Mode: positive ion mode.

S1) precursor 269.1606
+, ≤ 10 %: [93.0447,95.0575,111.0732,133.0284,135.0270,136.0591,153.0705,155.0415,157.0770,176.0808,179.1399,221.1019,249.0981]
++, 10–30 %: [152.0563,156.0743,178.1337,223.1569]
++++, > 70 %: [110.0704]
Likely formula C12H20N4O3 ([M+H]+, ion C12H21N4O3+). (p = 0.98). tR 0.3 min.
Possible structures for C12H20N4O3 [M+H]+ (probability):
  Histidinyl-Isoleucine, CCC(C)C(NC(=O)C(N)Cc1c[nH]cn1)C(=O)O (0.21)
  Histidinyl-Leucine, CC(C)CC(NC(=O)C(N)Cc1c[nH]cn1)C(=O)O (0.15)
  none of these (0.64)

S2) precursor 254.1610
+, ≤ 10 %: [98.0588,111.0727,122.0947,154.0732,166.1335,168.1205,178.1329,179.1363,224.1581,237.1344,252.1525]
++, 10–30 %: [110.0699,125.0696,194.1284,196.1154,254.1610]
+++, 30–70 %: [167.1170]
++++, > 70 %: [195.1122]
Assigned ions: 195.1122 C10H15N2O2+, 194.1284 C10H16N3O+, 167.1170 C9H15N2O+, 125.0696 C6H9N2O+. The ion is C11H20N5O2+. (p = 1.00). tR 0.4 min.

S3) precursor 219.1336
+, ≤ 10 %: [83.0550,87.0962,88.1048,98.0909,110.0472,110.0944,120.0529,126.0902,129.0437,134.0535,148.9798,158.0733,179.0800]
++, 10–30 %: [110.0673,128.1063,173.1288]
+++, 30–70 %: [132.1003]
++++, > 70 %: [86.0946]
Peaks explained: 132.1003 C6H14NO2+, 86.0946 C5H12N+. Likely formula C9H18N2O4 ([M+H]+, ion C9H19N2O4+). (p = 0.95). tR 0.5 min.
Possible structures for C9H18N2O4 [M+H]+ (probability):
  Serylleucine, CC(C)CC(NC(=O)C(N)CO)C(=O)O (0.30)
  Ser-Ile, CCC(C)C(NC(=O)C(N)CO)C(=O)O (0.06)
  none of these (0.64)

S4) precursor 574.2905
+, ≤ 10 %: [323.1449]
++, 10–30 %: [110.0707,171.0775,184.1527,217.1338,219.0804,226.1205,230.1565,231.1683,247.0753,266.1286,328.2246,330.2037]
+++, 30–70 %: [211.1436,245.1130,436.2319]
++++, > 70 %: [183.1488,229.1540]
Fragment formulas: 245.1130 C10H17N2O5+, 229.1540 C11H21N2O3+, 183.1488 C10H19N2O+. Likely formula C25H43N5O8S ([M+H]+, ion C25H44N5O8S+). (p = 0.94). tR 3.9 min.

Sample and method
Sample origin: Staphylococcus aureus
Mass spectrometer: impact
Strain: D712
Medium: CA-MHB
Time: 3.00 h
Method: positive polarity, MS2
Data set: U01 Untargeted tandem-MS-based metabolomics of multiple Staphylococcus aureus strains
Tags: staphylococcus aureus, Tandem-MS, MS/MS, Untargeted
